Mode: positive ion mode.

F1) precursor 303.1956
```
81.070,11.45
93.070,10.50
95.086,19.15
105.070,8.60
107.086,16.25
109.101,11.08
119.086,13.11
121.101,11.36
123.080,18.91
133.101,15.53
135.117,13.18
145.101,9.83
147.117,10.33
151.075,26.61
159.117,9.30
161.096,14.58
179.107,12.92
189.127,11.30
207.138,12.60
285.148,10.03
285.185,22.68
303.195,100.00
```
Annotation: Ion formula C19H27O3+; adduct and structure open. Estimated probability 1.00. RT = 9.6 min.
Annotated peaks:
81.070 C6H9+
93.070 C7H9+
95.086 C7H11+
105.070 C8H9+
107.086 C8H11+
109.101 C8H13+
119.086 C9H11+
121.101 C9H13+
123.080 C8H11O+
133.101 C10H13+
135.117 C10H15+
145.101 C11H13+
147.117 C11H15+
151.075 C9H11O2+
159.117 C12H15+
161.096 C11H13O+
179.107 C11H15O2+
189.127 C13H17O+
207.138 C13H19O2+
285.185 C19H25O2+
303.195 C19H27O3+ (precursor)

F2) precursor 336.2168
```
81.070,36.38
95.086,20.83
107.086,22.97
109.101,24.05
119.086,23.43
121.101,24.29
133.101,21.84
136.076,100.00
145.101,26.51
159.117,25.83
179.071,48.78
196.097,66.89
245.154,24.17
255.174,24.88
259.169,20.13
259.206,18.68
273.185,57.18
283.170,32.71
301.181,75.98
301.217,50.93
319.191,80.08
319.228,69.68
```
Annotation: Ion formula C19H30NO4+; adduct and structure open. Class: Carboxylic acids and derivatives. Estimated probability 1.00. RT = 9.7 min.
Annotated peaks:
81.070 C6H9+
95.086 C7H11+
107.086 C8H11+
109.101 C8H13+
119.086 C9H11+
121.101 C9H13+
133.101 C10H13+
136.076 C8H10NO+
145.101 C11H13+
159.117 C12H15+
179.071 C10H11O3+
196.097 C10H14NO3+
245.154 C16H21O2+
255.174 C18H23O+
259.169 C17H23O2+
259.206 C18H27O+
273.185 C18H25O2+
283.170 C19H23O2+
301.181 C19H25O3+
319.191 C19H27O4+

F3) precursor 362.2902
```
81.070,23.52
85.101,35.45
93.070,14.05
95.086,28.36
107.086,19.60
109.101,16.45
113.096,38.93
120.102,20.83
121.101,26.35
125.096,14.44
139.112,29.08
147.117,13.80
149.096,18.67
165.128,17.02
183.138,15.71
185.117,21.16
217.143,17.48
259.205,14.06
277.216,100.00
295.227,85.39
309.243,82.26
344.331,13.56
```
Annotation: Ion formula C19H40NO5+; adduct and structure open. Class: Fatty Acyls. Estimated probability 1.00. RT = 9.7 min.
Annotated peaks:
81.070 C6H9+
85.101 C6H13+
93.070 C7H9+
95.086 C7H11+
107.086 C8H11+
109.101 C8H13+
113.096 C7H13O+
121.101 C9H13+
125.096 C8H13O+
139.112 C9H15O+
147.117 C11H15+
149.096 C10H13O+
165.128 C11H17O+
183.138 C11H19O2+
185.117 C10H17O3+
217.143 C11H21O4+
259.205 C18H27O+
277.216 C18H29O2+
295.227 C18H31O3+
309.243 C19H33O3+

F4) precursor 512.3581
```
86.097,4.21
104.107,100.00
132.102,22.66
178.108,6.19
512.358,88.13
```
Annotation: Ion formula C28H50NO7+; adduct and structure open. Estimated probability 0.94. RT = 9.7 min.
Annotated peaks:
86.097 C5H12N+
104.107 C5H14NO+
132.102 C6H14NO2+
178.108 C7H16NO4+
512.358 C28H50NO7+ (precursor)

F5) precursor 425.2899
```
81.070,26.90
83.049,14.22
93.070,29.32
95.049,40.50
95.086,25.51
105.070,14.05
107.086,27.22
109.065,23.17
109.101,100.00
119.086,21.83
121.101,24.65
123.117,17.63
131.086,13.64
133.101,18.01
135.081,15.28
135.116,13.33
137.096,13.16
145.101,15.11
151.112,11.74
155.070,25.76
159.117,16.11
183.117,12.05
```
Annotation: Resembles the [M+H]+ spectrum of Radiclonic acid (CCC(C)CC(C)CC(CO)CC(C)C=C(C)C=C(CC(C)C(=O)O)C(=O)O, m/z 397.2949); the precursor differs by +CO. Ion C24H41O6+, neutral C24H40O6. The link is tentative. RT = 9.8 min.
Annotated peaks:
81.070 C6H9+
83.049 C5H7O+
93.070 C7H9+
95.049 C6H7O+
95.086 C7H11+
105.070 C8H9+
107.086 C8H11+
109.065 C7H9O+
109.101 C8H13+
119.086 C9H11+
121.101 C9H13+
123.117 C9H15+
131.086 C10H11+
133.101 C10H13+
135.081 C9H11O+
135.116 C10H15+
137.096 C9H13O+
145.101 C11H13+
151.112 C10H15O+
159.117 C12H15+

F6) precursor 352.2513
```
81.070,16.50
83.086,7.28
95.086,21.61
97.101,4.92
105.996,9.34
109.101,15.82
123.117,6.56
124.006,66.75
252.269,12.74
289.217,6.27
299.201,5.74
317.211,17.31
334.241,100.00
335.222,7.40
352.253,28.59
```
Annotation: Likely formula C17H37NO4S ([M+H]+, ion C17H38NO4S+). Class: Organic sulfonic acids and derivatives. Estimated probability 0.96. RT = 9.9 min.
Structure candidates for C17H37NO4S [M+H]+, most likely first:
30% Capnine, CC(C)CCCCCCCCCCCC(O)C(N)CS(=O)(=O)O
8% CCCCCCCCCCCCCCC(O)C(N)CS(=O)(=O)O (in silico)
62% other
Annotated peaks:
81.070 C6H9+
83.086 C6H11+
95.086 C7H11+
97.101 C7H13+
105.996 C2H4NO2S+
109.101 C8H13+
123.117 C9H15+
124.006 C2H6NO3S+
252.269 C17H34N+
334.241 C17H36NO3S+
352.253 C17H38NO4S+ (precursor)

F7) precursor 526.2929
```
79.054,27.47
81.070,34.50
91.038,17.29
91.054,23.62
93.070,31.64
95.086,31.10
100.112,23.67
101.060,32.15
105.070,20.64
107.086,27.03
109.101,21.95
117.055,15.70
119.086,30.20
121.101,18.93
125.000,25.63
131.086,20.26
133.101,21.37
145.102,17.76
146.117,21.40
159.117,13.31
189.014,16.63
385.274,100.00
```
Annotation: [M+H]+ of LPE 22:6, C27H44NO7P (rule-based lipid annotation). The chain is known only by its carbons and double bonds. RT = 10.0 min.
Annotated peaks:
79.054 C6H7+
81.070 C6H9+
91.054 C7H7+
93.070 C7H9+
95.086 C7H11+
100.112 C6H14N+
101.060 C5H9O2+
105.070 C8H9+
107.086 C8H11+
109.101 C8H13+
117.055 C5H9O3+
119.086 C9H11+
121.101 C9H13+
131.086 C10H11+
133.101 C10H13+
145.102 C11H13+
146.117 C7H16NO2+
159.117 C12H15+
385.274 C25H37O3+

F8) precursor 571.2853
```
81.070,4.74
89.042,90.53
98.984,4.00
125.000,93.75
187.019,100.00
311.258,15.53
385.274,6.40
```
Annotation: No annotation. RT = 10.0 min

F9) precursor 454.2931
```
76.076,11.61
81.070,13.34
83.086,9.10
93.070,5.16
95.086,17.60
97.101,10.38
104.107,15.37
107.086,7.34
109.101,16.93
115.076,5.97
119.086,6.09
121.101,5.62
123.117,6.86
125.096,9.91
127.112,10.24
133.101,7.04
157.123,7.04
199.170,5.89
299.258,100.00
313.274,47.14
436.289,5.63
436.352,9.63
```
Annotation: LPE 16:0, C21H44NO7P, [M+H]+; lysophosphatidylethanolamine by its class-specific fragments. Branching and the place of the chain on the backbone are not determined. RT = 10.0 min.
Annotated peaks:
76.076 C3H10NO+
81.070 C6H9+
83.086 C6H11+
93.070 C7H9+
95.086 C7H11+
97.101 C7H13+
107.086 C8H11+
109.101 C8H13+
115.076 C6H11O2+
119.086 C9H11+
121.101 C9H13+
123.117 C9H15+
125.096 C8H13O+
127.112 C8H15O+
133.101 C10H13+
157.123 C9H17O2+
199.170 C12H23O2+
299.258 C18H35O3+
313.274 C19H37O3+

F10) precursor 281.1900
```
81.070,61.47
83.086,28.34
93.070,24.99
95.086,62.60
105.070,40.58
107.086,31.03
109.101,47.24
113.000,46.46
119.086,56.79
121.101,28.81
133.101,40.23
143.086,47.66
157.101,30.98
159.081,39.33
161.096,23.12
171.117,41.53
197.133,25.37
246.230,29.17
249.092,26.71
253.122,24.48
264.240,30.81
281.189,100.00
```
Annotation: Ion formula C20H25O+; adduct and structure open. Estimated probability 0.99. RT = 10.0 min.
Annotated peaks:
81.070 C6H9+
83.086 C6H11+
93.070 C7H9+
95.086 C7H11+
105.070 C8H9+
107.086 C8H11+
109.101 C8H13+
119.086 C9H11+
121.101 C9H13+
133.101 C10H13+
143.086 C11H11+
157.101 C12H13+
159.081 C11H11O+
161.096 C11H13O+
171.117 C13H15+
197.133 C15H17+
281.189 C20H25O+ (precursor)

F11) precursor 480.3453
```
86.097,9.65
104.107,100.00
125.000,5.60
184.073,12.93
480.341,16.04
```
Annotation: Ion formula C24H51NO6P+; adduct and structure open. Class: Glycerophospholipids. Estimated probability 1.00. RT = 10.1 min.
Annotated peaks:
86.097 C5H12N+
104.107 C5H14NO+
125.000 C2H6O4P+
184.073 C5H15NO4P+
480.341 C24H51NO6P+ (precursor)

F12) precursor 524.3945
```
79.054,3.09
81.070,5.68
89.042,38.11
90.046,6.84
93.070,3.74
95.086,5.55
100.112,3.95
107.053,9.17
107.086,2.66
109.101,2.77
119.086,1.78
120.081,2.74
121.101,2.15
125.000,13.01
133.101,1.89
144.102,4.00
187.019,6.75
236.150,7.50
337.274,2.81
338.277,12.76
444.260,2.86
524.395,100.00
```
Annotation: LDGTS 20:3, C30H53NO6, [M+H]+; lyso-DGTS or lyso-DGTA betaine lipid by its class-specific fragments. RT = 10.1 min.
Annotated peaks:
79.054 C6H7+
81.070 C6H9+
93.070 C7H9+
95.086 C7H11+
100.112 C6H14N+
107.086 C8H11+
109.101 C8H13+
119.086 C9H11+
120.081 C8H10N+
121.101 C9H13+
133.101 C10H13+
144.102 C7H14NO2+
236.150 C10H22NO5+
337.274 C21H37O3+
524.395 C30H54NO6+ (precursor)

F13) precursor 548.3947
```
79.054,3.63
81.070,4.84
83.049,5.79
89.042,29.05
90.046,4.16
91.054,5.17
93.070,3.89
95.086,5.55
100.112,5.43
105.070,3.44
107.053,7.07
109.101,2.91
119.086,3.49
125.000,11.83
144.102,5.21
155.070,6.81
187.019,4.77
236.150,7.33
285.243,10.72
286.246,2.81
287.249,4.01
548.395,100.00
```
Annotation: lyso-DGTS or lyso-DGTA betaine lipid; LDGTS 22:5; C32H53NO6; [M+H]+. Double-bond position and branching are not determined. RT = 10.1 min.
Annotated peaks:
79.054 C6H7+
81.070 C6H9+
83.049 C5H7O+
91.054 C7H7+
93.070 C7H9+
95.086 C7H11+
100.112 C6H14N+
105.070 C8H9+
109.101 C8H13+
119.086 C9H11+
144.102 C7H14NO2+
155.070 C8H11O3+
236.150 C10H22NO5+
285.243 C17H33O3+
548.395 C32H54NO6+ (precursor)

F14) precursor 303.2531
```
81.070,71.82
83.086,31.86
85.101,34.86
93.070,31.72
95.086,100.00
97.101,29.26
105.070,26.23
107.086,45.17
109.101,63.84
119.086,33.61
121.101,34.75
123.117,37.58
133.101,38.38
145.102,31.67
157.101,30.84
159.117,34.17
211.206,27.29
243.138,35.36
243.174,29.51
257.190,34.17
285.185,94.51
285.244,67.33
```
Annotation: Likely formula C17H34O4 ([M+H]+, ion C17H35O4+). Estimated probability 0.97. RT = 10.2 min.
Annotated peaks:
81.070 C6H9+
83.086 C6H11+
85.101 C6H13+
93.070 C7H9+
95.086 C7H11+
97.101 C7H13+
105.070 C8H9+
107.086 C8H11+
109.101 C8H13+
119.086 C9H11+
121.101 C9H13+
123.117 C9H15+
133.101 C10H13+
145.102 C11H13+
159.117 C12H15+
211.206 C14H27O+

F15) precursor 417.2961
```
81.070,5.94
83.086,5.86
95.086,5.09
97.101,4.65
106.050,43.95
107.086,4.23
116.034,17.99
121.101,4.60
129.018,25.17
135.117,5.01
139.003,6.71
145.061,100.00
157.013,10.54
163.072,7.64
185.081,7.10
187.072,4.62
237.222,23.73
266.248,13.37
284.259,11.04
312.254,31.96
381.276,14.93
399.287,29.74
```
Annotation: Likely formula C21H40N2O6 ([M+H]+, ion C21H41N2O6+). Class: Carboxylic acids and derivatives. Estimated probability 0.96. RT = 10.2 min.
Structure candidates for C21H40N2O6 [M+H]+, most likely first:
15% CCCCCCCCCCCCCC(O)CC(=O)NCC(=O)NC(CO)C(=O)O (in silico)
6% CC(C)CCCCCCCCCCC(O)CC(=O)NCC(=O)NC(CO)C(=O)O (in silico)
79% other
Annotated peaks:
81.070 C6H9+
83.086 C6H11+
95.086 C7H11+
97.101 C7H13+
106.050 C3H8NO3+
107.086 C8H11+
116.034 C4H6NO3+
121.101 C9H13+
129.018 C5H5O4+
135.117 C10H15+
145.061 C5H9N2O3+
157.013 C6H5O5+
163.072 C5H11N2O4+
185.081 C9H13O4+
187.072 C7H11N2O4+
237.222 C16H29O+
266.248 C17H32NO+
284.259 C17H34NO2+
312.254 C18H34NO3+
381.276 C21H37N2O4+

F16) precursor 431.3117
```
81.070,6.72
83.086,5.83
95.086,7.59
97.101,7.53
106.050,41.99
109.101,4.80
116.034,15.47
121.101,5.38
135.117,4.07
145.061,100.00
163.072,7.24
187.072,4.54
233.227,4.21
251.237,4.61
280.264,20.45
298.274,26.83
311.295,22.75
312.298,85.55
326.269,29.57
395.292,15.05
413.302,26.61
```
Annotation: Likely formula C22H42N2O6 ([M+H]+, ion C22H43N2O6+). Class: Carboxylic acids and derivatives. Estimated probability 1.00. RT = 10.4 min.
Structure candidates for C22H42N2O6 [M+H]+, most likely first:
12% N-3-hydroxy-13-methyl-hexadecanoyl glycyl-serine, CC(C)CCCCCCCCCCCC(O)CC(=O)NCC(=O)NC(CO)C(=O)O
5% CCCCCCCCCCCCCCC(O)CC(=O)NCC(=O)NC(CO)C(=O)O (in silico)
83% other
Annotated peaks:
81.070 C6H9+
83.086 C6H11+
95.086 C7H11+
97.101 C7H13+
106.050 C3H8NO3+
109.101 C8H13+
116.034 C4H6NO3+
121.101 C9H13+
135.117 C10H15+
145.061 C5H9N2O3+
163.072 C5H11N2O4+
187.072 C7H11N2O4+
233.227 C17H29+
251.237 C17H31O+
280.264 C18H34NO+
298.274 C18H36NO2+
311.295 C20H39O2+
326.269 C19H36NO3+
395.292 C22H39N2O4+
413.302 C22H41N2O5+

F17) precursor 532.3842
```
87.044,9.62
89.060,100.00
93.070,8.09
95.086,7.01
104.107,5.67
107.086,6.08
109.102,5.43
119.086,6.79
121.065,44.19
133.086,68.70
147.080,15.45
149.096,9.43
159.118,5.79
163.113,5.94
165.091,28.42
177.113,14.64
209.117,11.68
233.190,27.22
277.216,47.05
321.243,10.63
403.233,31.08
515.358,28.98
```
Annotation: Ion formula C28H54NO8+; adduct and structure open. Class: Benzene and substituted derivatives. Estimated probability 1.00. RT = 10.5 min.
Annotated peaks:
87.044 C4H7O2+
93.070 C7H9+
95.086 C7H11+
107.086 C8H11+
109.102 C8H13+
119.086 C9H11+
121.065 C8H9O+
147.080 C10H11O+
149.096 C10H13O+
163.113 C11H15O+
165.091 C10H13O2+
209.117 C12H17O3+
233.190 C16H25O+
277.216 C18H29O2+
403.233 C20H35O8+
515.358 C28H51O8+

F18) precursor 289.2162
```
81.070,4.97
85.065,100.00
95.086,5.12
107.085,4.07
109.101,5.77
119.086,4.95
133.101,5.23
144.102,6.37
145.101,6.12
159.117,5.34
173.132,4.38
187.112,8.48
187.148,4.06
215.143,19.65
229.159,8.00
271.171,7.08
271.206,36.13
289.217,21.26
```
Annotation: Ion formula C19H29O2+; adduct and structure open. Estimated probability 1.00. RT = 10.5 min.
Annotated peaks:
81.070 C6H9+
85.065 C5H9O+
95.086 C7H11+
107.085 C8H11+
109.101 C8H13+
119.086 C9H11+
133.101 C10H13+
145.101 C11H13+
159.117 C12H15+
173.132 C13H17+
187.112 C13H15O+
187.148 C14H19+
215.143 C15H19O+
229.159 C16H21O+
271.206 C19H27O+
289.217 C19H29O2+ (precursor)

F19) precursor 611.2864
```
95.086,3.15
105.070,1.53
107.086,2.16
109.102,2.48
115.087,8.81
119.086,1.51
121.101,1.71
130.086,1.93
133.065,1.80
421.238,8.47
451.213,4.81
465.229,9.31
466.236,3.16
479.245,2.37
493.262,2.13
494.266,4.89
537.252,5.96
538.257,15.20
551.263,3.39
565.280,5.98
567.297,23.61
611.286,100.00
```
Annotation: Likely formula C35H38N4O6 ([M+H]+, ion C35H39N4O6+). Estimated probability 0.97. RT = 10.5 min.
Annotated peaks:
95.086 C7H11+
105.070 C8H9+
107.086 C8H11+
109.102 C8H13+
115.087 C5H11N2O+
119.086 C9H11+
121.101 C9H13+
130.086 C6H12NO2+
133.065 C9H9O+
465.229 C29H29N4O2+
479.245 C30H31N4O2+
565.280 C34H37N4O4+
567.297 C34H39N4O4+
611.286 C35H39N4O6+ (precursor)

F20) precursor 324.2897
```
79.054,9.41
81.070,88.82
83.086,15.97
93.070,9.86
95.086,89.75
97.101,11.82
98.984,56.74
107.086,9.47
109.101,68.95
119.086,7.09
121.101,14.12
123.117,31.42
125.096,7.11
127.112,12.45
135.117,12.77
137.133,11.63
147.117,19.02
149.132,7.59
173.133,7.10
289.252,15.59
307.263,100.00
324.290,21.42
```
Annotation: Ion formula C20H38NO2+; adduct and structure open. Estimated probability 1.00. RT = 10.7 min.
Annotated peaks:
79.054 C6H7+
81.070 C6H9+
83.086 C6H11+
93.070 C7H9+
95.086 C7H11+
97.101 C7H13+
107.086 C8H11+
109.101 C8H13+
119.086 C9H11+
121.101 C9H13+
123.117 C9H15+
125.096 C8H13O+
127.112 C8H15O+
135.117 C10H15+
137.133 C10H17+
147.117 C11H15+
149.132 C11H17+
173.133 C13H17+
289.252 C20H33O+
307.263 C20H35O2+
324.290 C20H38NO2+ (precursor)

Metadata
Source given for the study: environmental samples
Instrument: Q Exactive
Study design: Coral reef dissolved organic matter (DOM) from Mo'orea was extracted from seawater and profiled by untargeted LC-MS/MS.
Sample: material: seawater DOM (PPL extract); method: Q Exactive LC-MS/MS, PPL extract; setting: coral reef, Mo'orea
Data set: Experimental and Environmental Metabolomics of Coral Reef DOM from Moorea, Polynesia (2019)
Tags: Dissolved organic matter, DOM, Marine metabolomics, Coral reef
